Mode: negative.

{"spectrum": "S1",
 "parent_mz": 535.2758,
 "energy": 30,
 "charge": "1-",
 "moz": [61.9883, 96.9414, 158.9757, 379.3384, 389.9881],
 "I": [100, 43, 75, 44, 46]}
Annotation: Unassigned. It comes off at 28.3 min.

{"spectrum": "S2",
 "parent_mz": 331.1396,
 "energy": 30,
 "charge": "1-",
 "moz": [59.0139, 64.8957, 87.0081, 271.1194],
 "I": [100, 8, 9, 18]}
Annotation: Composition C15H23O8-; not identified further. It comes off at 28.2 min.
Peak formulas, by exact mass: m/z 59.0139 C2H3O2-; m/z 87.0081 C3H3O3-; m/z 271.1194 C13H19O6- loss of C2H4O2

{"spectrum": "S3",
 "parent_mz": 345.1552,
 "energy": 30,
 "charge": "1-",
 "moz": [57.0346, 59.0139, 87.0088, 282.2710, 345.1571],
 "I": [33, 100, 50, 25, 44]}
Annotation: Composition C16H25O8-; not identified further. It comes off at 28.3 min.
Peak formulas, by exact mass: m/z 57.0346 C3H5O-; m/z 59.0139 C2H3O2-; m/z 87.0088 C3H3O3-; m/z 345.1571 C16H25O8- (precursor)

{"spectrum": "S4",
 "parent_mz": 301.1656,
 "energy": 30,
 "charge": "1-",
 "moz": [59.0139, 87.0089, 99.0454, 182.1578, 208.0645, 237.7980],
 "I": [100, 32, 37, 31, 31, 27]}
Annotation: Composition C15H25O6-; not identified further. It comes off at 28.3 min.
Peak formulas, by exact mass: m/z 59.0139 C2H3O2-; m/z 87.0089 C3H3O3-; m/z 99.0454 C5H7O2-

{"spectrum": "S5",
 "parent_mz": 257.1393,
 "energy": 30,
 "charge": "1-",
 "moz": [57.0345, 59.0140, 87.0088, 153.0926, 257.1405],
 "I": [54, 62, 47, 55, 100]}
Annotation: Composition C13H21O5-; not identified further. It comes off at 28.3 min.
Peak formulas, by exact mass: m/z 57.0345 C3H5O-; m/z 59.0140 C2H3O2- loss of C11H18O3; m/z 87.0088 C3H3O3- loss of C10H18O2; m/z 153.0926 C9H13O2- loss of C4H8O3; m/z 257.1405 C13H21O5- (precursor)

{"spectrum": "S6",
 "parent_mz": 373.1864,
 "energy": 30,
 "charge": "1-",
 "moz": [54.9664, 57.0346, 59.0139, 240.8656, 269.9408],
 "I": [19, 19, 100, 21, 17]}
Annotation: Composition C18H29O8-; not identified further. It comes off at 28.3 min.
Peak formulas, by exact mass: m/z 57.0346 C3H5O-; m/z 59.0139 C2H3O2-

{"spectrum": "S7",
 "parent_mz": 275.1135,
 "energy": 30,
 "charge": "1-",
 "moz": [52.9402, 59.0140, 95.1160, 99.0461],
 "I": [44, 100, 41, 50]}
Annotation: Composition C12H19O7-; not identified further. It comes off at 28.4 min.
Peak formulas, by exact mass: m/z 59.0140 C2H3O2-; m/z 99.0461 C5H7O2- loss of C7H12O5

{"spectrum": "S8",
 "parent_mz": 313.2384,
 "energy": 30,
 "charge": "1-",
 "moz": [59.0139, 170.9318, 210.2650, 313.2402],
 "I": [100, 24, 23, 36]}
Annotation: Composition C18H33O4-; not identified further. It comes off at 28.4 min.
Peak formulas, by exact mass: m/z 59.0139 C2H3O2-; m/z 313.2402 C18H33O4- (precursor)

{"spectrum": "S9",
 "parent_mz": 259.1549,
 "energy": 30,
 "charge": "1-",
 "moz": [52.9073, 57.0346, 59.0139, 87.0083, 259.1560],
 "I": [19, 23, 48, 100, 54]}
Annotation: Composition C13H23O5-; not identified further. It comes off at 28.4 min.
Peak formulas, by exact mass: m/z 57.0346 C3H5O-; m/z 59.0139 C2H3O2-; m/z 87.0083 C3H3O3- loss of C10H20O2; m/z 259.1560 C13H23O5- (precursor)

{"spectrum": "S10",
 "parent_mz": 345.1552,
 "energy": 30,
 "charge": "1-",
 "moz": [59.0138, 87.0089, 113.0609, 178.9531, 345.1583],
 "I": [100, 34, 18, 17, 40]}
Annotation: Composition C16H25O8-; not identified further. It comes off at 28.2 min.
Peak formulas, by exact mass: m/z 59.0138 C2H3O2-; m/z 87.0089 C3H3O3-; m/z 113.0609 C6H9O2-; m/z 345.1583 C16H25O8- (precursor)

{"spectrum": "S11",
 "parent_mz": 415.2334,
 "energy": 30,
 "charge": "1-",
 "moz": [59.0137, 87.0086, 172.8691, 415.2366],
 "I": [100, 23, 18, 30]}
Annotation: Composition C21H35O8-; not identified further. It comes off at 28.3 min.
Peak formulas, by exact mass: m/z 59.0137 C2H3O2-; m/z 87.0086 C3H3O3-; m/z 415.2366 C21H35O8- (precursor)

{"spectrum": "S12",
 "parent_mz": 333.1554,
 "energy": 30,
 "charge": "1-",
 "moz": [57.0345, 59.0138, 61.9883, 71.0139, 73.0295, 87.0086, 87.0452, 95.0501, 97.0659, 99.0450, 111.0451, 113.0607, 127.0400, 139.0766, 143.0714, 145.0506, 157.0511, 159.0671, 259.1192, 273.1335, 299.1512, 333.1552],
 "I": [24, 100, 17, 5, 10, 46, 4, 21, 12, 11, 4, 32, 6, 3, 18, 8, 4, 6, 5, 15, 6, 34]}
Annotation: Composition C15H25O8-; not identified further. It comes off at 28.2 min.
Peak formulas, by exact mass: m/z 57.0345 C3H5O-; m/z 59.0138 C2H3O2-; m/z 71.0139 C3H3O2-; m/z 73.0295 C3H5O2-; m/z 87.0086 C3H3O3-; m/z 87.0452 C4H7O2-; m/z 95.0501 C6H7O-; m/z 97.0659 C6H9O-; m/z 99.0450 C5H7O2-; m/z 113.0607 C6H9O2-; m/z 127.0400 C6H7O3-; m/z 143.0714 C7H11O3- loss of C8H14O5; m/z 145.0506 C6H9O4- loss of C9H16O4; m/z 157.0511 C7H9O4- loss of C8H16O4; m/z 159.0671 C7H11O4- loss of C8H14O4; m/z 259.1192 C12H19O6- loss of C3H6O2; m/z 273.1335 C13H21O6- loss of C2H4O2; m/z 333.1552 C15H25O8- (precursor)

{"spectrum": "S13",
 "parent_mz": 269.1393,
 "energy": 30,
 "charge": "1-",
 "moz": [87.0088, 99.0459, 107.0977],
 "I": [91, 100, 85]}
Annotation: Composition C14H21O5-; not identified further. It comes off at 28.3 min.
Peak formulas, by exact mass: m/z 87.0088 C3H3O3- loss of C11H18O2; m/z 99.0459 C5H7O2- loss of C9H14O3

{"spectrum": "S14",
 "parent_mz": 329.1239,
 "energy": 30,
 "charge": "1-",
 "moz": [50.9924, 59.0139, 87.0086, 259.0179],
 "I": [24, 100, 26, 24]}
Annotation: Composition C15H21O8-; not identified further. It comes off at 28.3 min.
Peak formulas, by exact mass: m/z 59.0139 C2H3O2-; m/z 87.0086 C3H3O3-

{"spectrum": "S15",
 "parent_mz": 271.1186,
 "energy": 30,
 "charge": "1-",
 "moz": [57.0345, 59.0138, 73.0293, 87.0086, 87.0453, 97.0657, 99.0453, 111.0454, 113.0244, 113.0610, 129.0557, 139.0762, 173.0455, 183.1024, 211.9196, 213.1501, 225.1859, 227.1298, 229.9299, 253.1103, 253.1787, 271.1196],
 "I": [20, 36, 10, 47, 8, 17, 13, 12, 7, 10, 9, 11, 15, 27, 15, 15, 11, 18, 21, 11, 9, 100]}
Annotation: Composition C13H19O6-; not identified further. It comes off at 28.3 min.
Peak formulas, by exact mass: m/z 57.0345 C3H5O-; m/z 59.0138 C2H3O2-; m/z 73.0293 C3H5O2- loss of C10H14O4; m/z 87.0086 C3H3O3- loss of C10H16O3; m/z 87.0453 C4H7O2- loss of C9H12O4; m/z 97.0657 C6H9O- loss of C7H10O5; m/z 99.0453 C5H7O2- loss of C8H12O4; m/z 111.0454 C6H7O2- loss of C7H12O4; m/z 113.0244 C5H5O3- loss of C8H14O3; m/z 113.0610 C6H9O2- loss of C7H10O4; m/z 129.0557 C6H9O3- loss of C7H10O3; m/z 139.0762 C8H11O2- loss of C5H8O4; m/z 173.0455 C7H9O5- loss of C6H10O; m/z 183.1024 C10H15O3- loss of C3H4O3; m/z 227.1298 C12H19O4- loss of CO2; m/z 271.1196 C13H19O6- (precursor)

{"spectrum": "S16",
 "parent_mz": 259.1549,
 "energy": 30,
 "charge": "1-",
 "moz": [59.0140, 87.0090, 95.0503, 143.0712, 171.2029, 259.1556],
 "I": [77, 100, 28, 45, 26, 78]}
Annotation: Composition C13H23O5-; not identified further. It comes off at 28.3 min.
Peak formulas, by exact mass: m/z 59.0140 C2H3O2-; m/z 87.0090 C3H3O3- loss of C10H20O2; m/z 95.0503 C6H7O- loss of C7H16O4; m/z 143.0712 C7H11O3- loss of C6H12O2; m/z 259.1556 C13H23O5- (precursor)

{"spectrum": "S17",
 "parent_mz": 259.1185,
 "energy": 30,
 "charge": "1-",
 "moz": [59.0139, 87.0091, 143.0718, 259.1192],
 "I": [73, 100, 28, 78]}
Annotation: Composition C12H19O6-; not identified further. It comes off at 28.3 min.
Peak formulas, by exact mass: m/z 59.0139 C2H3O2-; m/z 87.0091 C3H3O3- loss of C9H16O3; m/z 143.0718 C7H11O3- loss of C5H8O3; m/z 259.1192 C12H19O6- (precursor)

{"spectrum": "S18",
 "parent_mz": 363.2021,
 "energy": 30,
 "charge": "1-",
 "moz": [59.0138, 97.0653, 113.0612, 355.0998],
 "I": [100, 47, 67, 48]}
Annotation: Composition C17H31O8-; not identified further. It comes off at 28.3 min.
Peak formulas, by exact mass: m/z 59.0138 C2H3O2-; m/z 97.0653 C6H9O-; m/z 113.0612 C6H9O2-

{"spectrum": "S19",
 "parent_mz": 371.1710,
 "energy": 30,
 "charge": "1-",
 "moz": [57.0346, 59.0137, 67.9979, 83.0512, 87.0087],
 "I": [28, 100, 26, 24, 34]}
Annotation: Composition C18H27O8-; not identified further. It comes off at 28.3 min.
Peak formulas, by exact mass: m/z 57.0346 C3H5O-; m/z 59.0137 C2H3O2-; m/z 83.0512 C5H7O-; m/z 87.0087 C3H3O3-

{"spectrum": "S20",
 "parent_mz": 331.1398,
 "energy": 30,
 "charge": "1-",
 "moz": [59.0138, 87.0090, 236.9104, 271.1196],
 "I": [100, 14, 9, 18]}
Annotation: Composition C15H23O8-; not identified further. It comes off at 28.3 min.
Peak formulas, by exact mass: m/z 59.0138 C2H3O2-; m/z 87.0090 C3H3O3-; m/z 271.1196 C13H19O6- loss of C2H4O2

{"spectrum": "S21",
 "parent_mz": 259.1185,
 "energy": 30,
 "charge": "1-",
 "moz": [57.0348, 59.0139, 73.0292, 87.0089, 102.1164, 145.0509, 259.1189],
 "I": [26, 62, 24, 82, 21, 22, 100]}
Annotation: Composition C12H19O6-; not identified further. It comes off at 28.2 min.
Peak formulas, by exact mass: m/z 57.0348 C3H5O-; m/z 59.0139 C2H3O2-; m/z 73.0292 C3H5O2- loss of C9H14O4; m/z 87.0089 C3H3O3- loss of C9H16O3; m/z 145.0509 C6H9O4- loss of C6H10O2; m/z 259.1189 C12H19O6- (precursor)

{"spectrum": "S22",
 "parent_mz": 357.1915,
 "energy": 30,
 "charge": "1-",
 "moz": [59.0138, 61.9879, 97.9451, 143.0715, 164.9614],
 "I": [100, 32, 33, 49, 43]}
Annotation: Composition C18H29O7-; not identified further. It comes off at 28.3 min.
Peak formulas, by exact mass: m/z 59.0138 C2H3O2-; m/z 143.0715 C7H11O3-

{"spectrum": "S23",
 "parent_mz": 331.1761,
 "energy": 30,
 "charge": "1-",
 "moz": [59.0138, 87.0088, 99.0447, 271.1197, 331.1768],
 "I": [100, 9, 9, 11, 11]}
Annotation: Composition C16H27O7-; not identified further. It comes off at 28.3 min.
Peak formulas, by exact mass: m/z 59.0138 C2H3O2-; m/z 87.0088 C3H3O3-; m/z 99.0447 C5H7O2-; m/z 271.1197 C13H19O6- loss of C3H8O; m/z 331.1768 C16H27O7- (precursor)

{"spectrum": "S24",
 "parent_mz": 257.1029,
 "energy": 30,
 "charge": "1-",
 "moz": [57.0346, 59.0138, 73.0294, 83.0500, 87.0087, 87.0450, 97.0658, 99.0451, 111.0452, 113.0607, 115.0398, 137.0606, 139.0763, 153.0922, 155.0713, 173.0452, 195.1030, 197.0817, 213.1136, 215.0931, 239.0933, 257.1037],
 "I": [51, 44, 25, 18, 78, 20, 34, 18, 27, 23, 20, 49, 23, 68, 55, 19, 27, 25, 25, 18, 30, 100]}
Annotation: Composition C12H17O6-; not identified further. It comes off at 28.4 min.
Peak formulas, by exact mass: m/z 57.0346 C3H5O-; m/z 59.0138 C2H3O2- loss of C10H14O4; m/z 73.0294 C3H5O2- loss of C9H12O4; m/z 83.0500 C5H7O- loss of C7H10O5; m/z 87.0087 C3H3O3- loss of C9H14O3; m/z 87.0450 C4H7O2- loss of C8H10O4; m/z 97.0658 C6H9O- loss of C6H8O5; m/z 99.0451 C5H7O2- loss of C7H10O4; m/z 111.0452 C6H7O2- loss of C6H10O4; m/z 113.0607 C6H9O2- loss of C6H8O4; m/z 115.0398 C5H7O3- loss of C7H10O3; m/z 137.0606 C8H9O2- loss of C4H8O4; m/z 139.0763 C8H11O2- loss of C4H6O4; m/z 153.0922 C9H13O2- loss of C3H4O4; m/z 155.0713 C8H11O3- loss of C4H6O3; m/z 173.0452 C7H9O5- loss of C5H8O; m/z 195.1030 C11H15O3- loss of CH2O3; m/z 197.0817 C10H13O4- loss of C2H4O2; m/z 213.1136 C11H17O4- loss of CO2; m/z 215.0931 C10H15O5- loss of C2H2O; m/z 239.0933 C12H15O5- loss of H2O; m/z 257.1037 C12H17O6- (precursor)

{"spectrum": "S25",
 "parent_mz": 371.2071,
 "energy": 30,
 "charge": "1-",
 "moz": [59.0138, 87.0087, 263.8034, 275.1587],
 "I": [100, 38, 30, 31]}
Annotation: Composition C19H31O7-; not identified further. It comes off at 28.3 min.
Peak formulas, by exact mass: m/z 59.0138 C2H3O2-; m/z 87.0087 C3H3O3-

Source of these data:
Source: Caenorhabditis elegans
Instrument: Thermo Orbitrap ID-X Tribrid
Sample metadata: time: day 1 adult; material: whole worms (day 1 adults); medium: NGM plates with OP50, 51 mM NaCl; genotype: osm-8(dr170) ptr-23(dr180) double mutant; method: negative mode lipidomics, C18; chromatography: Reversed phase; Thermo Accucore Vanquish C18+ UHPLC (100 x 2.1mm, 1.5um)
Title: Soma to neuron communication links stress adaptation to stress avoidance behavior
